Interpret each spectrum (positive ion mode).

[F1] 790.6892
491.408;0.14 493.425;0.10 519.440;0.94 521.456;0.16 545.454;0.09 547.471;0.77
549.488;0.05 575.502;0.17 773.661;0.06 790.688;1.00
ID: Fragments: 575.502 C37H67O4+, 547.471 C35H63O4+, 519.440 C33H59O4+. Lipid: TG 46:3 (C49H88O6, [M+NH4]+). Sum composition; the individual chains are not resolved. Eluted at 9.7 min.

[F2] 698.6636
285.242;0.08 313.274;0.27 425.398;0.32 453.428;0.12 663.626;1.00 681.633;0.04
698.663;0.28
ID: Fragment formulas: 663.626 C43H83O4+, 453.428 C29H57O3+, 425.398 C27H53O3+, 313.274 C19H37O3+, 285.242 C17H33O3+. Lipid: DG 40:0 (C43H84O5, [M+NH4]+). Only the total of carbons and double bonds is known. Eluted at 9.7 min.

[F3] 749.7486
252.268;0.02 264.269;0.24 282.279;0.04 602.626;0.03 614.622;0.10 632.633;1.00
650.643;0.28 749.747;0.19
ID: Peaks explained: 650.643 C42H84NO3+, 632.633 C42H82NO2+, 282.279 C18H36NO+, 264.269 C18H34N+. Lipid Cer 48:2;O2 (C48H93NO3, [M+NH4]+); chains and positions are not fixed. Estimated probability 0.91. Eluted at 9.0 min.

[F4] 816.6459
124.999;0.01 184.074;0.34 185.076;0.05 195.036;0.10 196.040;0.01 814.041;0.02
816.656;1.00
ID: PC 38:1, C46H90NO8P, [M+H]+; phosphatidylcholine by its class-specific fragments. Only the total of carbons and double bonds is known. Eluted at 8.1 min.

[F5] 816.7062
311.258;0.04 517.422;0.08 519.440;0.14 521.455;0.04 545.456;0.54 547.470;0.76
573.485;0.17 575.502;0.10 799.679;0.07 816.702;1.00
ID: Assigned ions: 573.485 C37H65O4+, 547.470 C35H63O4+, 545.456 C35H61O4+, 519.440 C33H59O4+. Level 3: TG 48:4 | C51H90O6 | [M+NH4]+. Only the total of carbons and double bonds is known. Eluted at 9.8 min.

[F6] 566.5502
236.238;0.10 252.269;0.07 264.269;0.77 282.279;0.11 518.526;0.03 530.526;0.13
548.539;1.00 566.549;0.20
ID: Fragments: 548.539 C36H70NO2+, 282.279 C18H36NO+, 264.269 C18H34N+. ceramide; Cer 18:1;O2/18:0; C36H71NO3; [M+H]+. Double-bond positions are not determined. Eluted at 7.5 min.

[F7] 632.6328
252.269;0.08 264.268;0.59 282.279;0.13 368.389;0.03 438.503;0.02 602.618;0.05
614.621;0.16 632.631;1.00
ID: Peaks explained: 614.621 C42H80NO+, 264.268 C18H34N+. Ion formula C42H82NO2+; adduct and structure open. Estimated probability 1.00. Eluted at 8.9 min.

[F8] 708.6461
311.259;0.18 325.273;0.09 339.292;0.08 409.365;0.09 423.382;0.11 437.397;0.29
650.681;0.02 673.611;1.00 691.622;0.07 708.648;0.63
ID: Fragment formulas: 673.611 C44H81O4+, 437.397 C28H53O3+, 423.382 C27H51O3+, 409.365 C26H49O3+, 325.273 C20H37O3+, 311.259 C19H35O3+. Fragments are those of a diacylglycerol. Mass fits DG 41:2, C44H82O5, as [M+NH4]+. Eluted at 9.2 min.

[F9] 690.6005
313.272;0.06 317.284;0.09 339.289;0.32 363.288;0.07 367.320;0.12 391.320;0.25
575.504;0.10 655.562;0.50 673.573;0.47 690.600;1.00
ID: Peaks explained: 673.573 C43H77O5+, 655.562 C43H75O4+, 339.289 C21H39O3+. DG 40:4, C43H76O5, [M+NH4]+; diacylglycerol by its class-specific fragments. Eluted at 8.4 min.

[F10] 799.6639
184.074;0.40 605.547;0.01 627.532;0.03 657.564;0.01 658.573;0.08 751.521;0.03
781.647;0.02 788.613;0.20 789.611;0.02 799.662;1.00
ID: sphingomyelin; SM 41:2;O2; C46H91N2O6P; [M+H]+. Eluted at 7.5 min.

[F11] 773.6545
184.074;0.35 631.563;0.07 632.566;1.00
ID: Lipid SM 39:1;O2 (C44H89N2O6P, [M+H]+); chains and positions are not fixed. Estimated probability 0.96. Eluted at 7.7 min.

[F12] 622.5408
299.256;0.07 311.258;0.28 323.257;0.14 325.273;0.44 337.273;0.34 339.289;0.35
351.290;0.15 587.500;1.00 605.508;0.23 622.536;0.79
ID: Peaks explained: 587.500 C38H67O4+, 325.273 C20H37O3+. Lipid: DG 35:3 (C38H68O5, [M+NH4]+). Eluted at 7.5 min.

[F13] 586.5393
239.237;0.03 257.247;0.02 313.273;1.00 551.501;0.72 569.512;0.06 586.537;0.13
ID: Main product ions: 569.512 C35H69O5+, 551.501 C35H67O4+, 313.273 C19H37O3+. Level 3: DG 16:0_16:0 | C35H68O5 | [M+NH4]+. Eluted at 7.9 min.

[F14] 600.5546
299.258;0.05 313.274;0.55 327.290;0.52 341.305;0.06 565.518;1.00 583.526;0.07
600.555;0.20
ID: Fragments: 565.518 C36H69O4+, 313.274 C19H37O3+. Lipid: DG 16:0_17:0 (C36H70O5, [M+NH4]+). Branching and the place of the chain on the backbone are not determined. Eluted at 8.1 min.

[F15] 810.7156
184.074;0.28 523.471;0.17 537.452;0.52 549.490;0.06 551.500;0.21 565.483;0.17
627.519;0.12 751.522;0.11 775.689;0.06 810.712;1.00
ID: Unknown. Eluted at 9.3 min.

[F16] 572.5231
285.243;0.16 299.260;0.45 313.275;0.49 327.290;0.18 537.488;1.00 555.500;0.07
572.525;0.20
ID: Assigned ions: 537.488 C34H65O4+, 313.275 C19H37O3+. DG 31:0, C34H66O5, [M+NH4]+; diacylglycerol by its class-specific fragments. Sum composition; the individual chains are not resolved. Eluted at 7.6 min.

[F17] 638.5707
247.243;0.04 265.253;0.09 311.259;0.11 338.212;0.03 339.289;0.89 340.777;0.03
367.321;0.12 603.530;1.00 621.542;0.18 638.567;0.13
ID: Assigned ions: 621.542 C39H73O5+, 339.289 C21H39O3+. [M+NH4]+ of DG 18:1_18:1, C39H72O5 (rule-based lipid annotation). Double-bond positions are not determined. Eluted at 8.1 min.

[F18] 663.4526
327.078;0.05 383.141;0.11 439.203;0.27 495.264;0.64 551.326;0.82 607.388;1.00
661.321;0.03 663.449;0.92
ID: The precursor loses C4H8 (butene) to 607.388. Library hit: Tris(2,4-di-tert-butylphenyl)phosphate; C42H63O4P; [M+H]+; CC(C)(C)c1ccc(OP(=O)(Oc2ccc(C(C)(C)C)cc2C(C)(C)C)Oc2ccc(C(C)(C)C)cc2C(C)(C)C)c(C(C)(C)C)c1. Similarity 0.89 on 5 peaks. Eluted at 7.7 min.

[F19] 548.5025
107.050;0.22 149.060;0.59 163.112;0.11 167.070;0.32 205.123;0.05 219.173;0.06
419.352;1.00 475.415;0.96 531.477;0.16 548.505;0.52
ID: Peaks explained: 475.415 C31H55O3+, 419.352 C27H47O3+, 167.070 C9H11O3+, 149.060 C9H9O2+. Ion formula C35H66NO3+; adduct and structure open. Class: Fatty Acyls. Estimated probability 1.00. Eluted at 8.2 min.

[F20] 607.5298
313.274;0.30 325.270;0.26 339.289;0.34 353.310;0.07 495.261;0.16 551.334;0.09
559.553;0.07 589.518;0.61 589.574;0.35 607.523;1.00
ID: Assigned ions: 589.518 C38H69O4+, 339.289 C21H39O3+. Ion C38H71O5+, likely [M+H]+ of C38H70O5; structure open. Class: Glycerolipids. Estimated probability 0.92. Eluted at 7.9 min.

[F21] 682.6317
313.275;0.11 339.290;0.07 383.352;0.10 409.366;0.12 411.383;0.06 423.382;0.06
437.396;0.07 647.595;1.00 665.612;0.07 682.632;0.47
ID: Peaks explained: 647.595 C42H79O4+, 409.366 C26H49O3+. Tentative composition C42H84NO5+. Eluted at 9.1 min.

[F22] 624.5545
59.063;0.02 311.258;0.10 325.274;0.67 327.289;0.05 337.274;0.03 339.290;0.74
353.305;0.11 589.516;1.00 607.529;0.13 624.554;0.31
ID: Peaks explained: 589.516 C38H69O4+, 339.290 C21H39O3+. DG 17:1_18:1, C38H70O5, [M+NH4]+; diacylglycerol by its class-specific fragments. Eluted at 7.8 min.

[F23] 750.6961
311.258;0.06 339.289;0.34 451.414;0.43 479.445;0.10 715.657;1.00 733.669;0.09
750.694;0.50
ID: Main product ions: 715.657 C47H87O4+, 451.414 C29H55O3+, 339.289 C21H39O3+. DG 18:1_26:1, C47H88O5, [M+NH4]+; diacylglycerol by its class-specific fragments. Chain lengths come from the fragments; sn-positions and double-bond positions are open. Eluted at 9.7 min.

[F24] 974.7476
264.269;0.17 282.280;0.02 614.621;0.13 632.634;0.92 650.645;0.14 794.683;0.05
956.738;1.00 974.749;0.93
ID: Assigned ions: 956.738 C54H102NO12+, 632.634 C42H82NO2+. Ion C54H104NO13+, likely [M+H]+ of C54H103NO13; structure open. Class: Sphingolipids. Estimated probability 1.00. Eluted at 8.2 min.

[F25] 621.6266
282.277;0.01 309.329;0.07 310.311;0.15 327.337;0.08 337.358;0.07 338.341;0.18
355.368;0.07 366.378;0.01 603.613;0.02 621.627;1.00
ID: Ion C40H81N2O2+, likely [M+H]+ of C40H80N2O2; structure open. Estimated probability 0.99. Eluted at 8.8 min.
Candidates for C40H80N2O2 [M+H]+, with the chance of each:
0.21 CCCCCCCCCCCCCCCCCCCC(=O)NCCNC(=O)CCCCCCCCCCCCCCCCC (in silico)
0.79 not listed

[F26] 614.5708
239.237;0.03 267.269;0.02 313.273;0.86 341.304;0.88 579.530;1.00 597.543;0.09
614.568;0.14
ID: Head-group and chain ions give diacylglycerol: DG 16:0_18:0, C37H72O5, [M+NH4]+. Eluted at 8.4 min.

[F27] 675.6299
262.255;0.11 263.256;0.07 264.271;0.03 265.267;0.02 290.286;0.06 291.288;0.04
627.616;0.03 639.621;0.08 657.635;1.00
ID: Not annotated. Eluted at 8.7 min.

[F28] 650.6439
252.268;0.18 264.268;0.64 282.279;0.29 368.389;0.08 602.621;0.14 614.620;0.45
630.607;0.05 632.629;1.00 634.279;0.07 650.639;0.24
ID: Fragments: 614.620 C42H80NO+, 264.268 C18H34N+. ceramide; Cer 18:1;O2/24:0; C42H83NO3; [M+H]+. Eluted at 9.0 min.

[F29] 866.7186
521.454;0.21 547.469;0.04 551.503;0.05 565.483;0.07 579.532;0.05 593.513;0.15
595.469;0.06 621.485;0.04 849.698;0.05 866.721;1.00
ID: Fragments: 595.469 C39H63O4+, 593.513 C37H69O5+, 565.483 C35H65O5+, 521.454 C33H61O4+. Lipid: TG 52:7 (C55H92O6, [M+NH4]+). Only the total of carbons and double bonds is known. Eluted at 9.8 min.

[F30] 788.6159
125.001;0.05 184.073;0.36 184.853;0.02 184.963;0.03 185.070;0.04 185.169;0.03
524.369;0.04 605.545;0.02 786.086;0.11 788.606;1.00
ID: Peaks explained: 524.369 C26H55NO7P+, 184.073 C5H15NO4P+, 125.001 C2H6O4P+. [M+H]+ of PC 36:1, C44H86NO8P (rule-based lipid annotation). Only the total of carbons and double bonds is known. Eluted at 7.5 min.

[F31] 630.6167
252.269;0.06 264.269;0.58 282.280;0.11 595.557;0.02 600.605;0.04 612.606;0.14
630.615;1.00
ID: Fragment formulas: 612.606 C42H78NO+, 600.605 C41H78NO+, 282.280 C18H36NO+, 264.269 C18H34N+, 252.269 C17H34N+. Ion formula C42H80NO2+; adduct and structure open. Class: Sphingolipids. Estimated probability 1.00. Eluted at 8.5 min.

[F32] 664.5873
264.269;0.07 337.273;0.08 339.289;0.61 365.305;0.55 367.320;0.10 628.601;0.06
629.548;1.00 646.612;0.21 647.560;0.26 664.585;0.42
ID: Fragment formulas: 629.548 C41H73O4+, 339.289 C21H39O3+. Lipid: DG 18:1_20:2 (C41H74O5, [M+NH4]+). Chain lengths come from the fragments; sn-positions and double-bond positions are open. Eluted at 8.2 min.

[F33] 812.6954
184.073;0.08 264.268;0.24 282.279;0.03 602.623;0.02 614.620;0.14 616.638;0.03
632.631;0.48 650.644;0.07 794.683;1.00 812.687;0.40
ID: Fragments: 794.683 C48H92NO7+, 632.631 C42H82NO2+. Ion C48H94NO8+, likely [M+H]+ of C48H93NO8; structure open. Class: Sphingolipids. Estimated probability 1.00. Eluted at 8.5 min.

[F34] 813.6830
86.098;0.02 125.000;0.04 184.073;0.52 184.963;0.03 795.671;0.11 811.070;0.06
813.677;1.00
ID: Assigned ions: 795.671 C47H92N2O5P+, 184.073 C5H15NO4P+. Fragments are those of a sphingomyelin. Mass fits SM 42:2;O2, C47H93N2O6P, as [M+H]+. Only the total of carbons and double bonds is known. Eluted at 7.9 min.

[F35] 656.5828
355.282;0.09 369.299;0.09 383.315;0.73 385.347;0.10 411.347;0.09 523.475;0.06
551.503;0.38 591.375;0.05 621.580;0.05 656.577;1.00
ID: Fragments: 551.503 C35H67O4+, 383.315 C23H43O4+, 355.282 C21H39O4+. Level 3: TG 36:0 | C39H74O6 | [M+NH4]+. Eluted at 8.9 min.

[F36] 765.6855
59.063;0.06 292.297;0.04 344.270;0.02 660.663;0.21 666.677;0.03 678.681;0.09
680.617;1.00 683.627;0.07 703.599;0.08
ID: No confident match or formula. Eluted at 9.3 min.

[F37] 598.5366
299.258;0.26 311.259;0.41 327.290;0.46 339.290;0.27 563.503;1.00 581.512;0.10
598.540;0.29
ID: Main product ions: 581.512 C36H69O5+, 563.503 C36H67O4+, 339.290 C21H39O3+, 327.290 C20H39O3+, 311.259 C19H35O3+, 299.258 C18H35O3+. Fragments are those of a diacylglycerol. Mass fits DG 33:1, C36H68O5, as [M+NH4]+. Eluted at 7.6 min.

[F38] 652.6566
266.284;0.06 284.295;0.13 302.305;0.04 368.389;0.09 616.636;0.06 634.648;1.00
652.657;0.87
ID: The precursor loses H2O (water) to 634.648. Lipid Cer 42:0;O2 (C42H85NO3, [M+H]+), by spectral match. Sum composition; the individual chains are not resolved. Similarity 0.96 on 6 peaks. Eluted at 9.1 min.

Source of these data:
Species: Homo sapiens
Material: cultured liver cells
Strain: HepG2
Method: positive mode QTOF
Data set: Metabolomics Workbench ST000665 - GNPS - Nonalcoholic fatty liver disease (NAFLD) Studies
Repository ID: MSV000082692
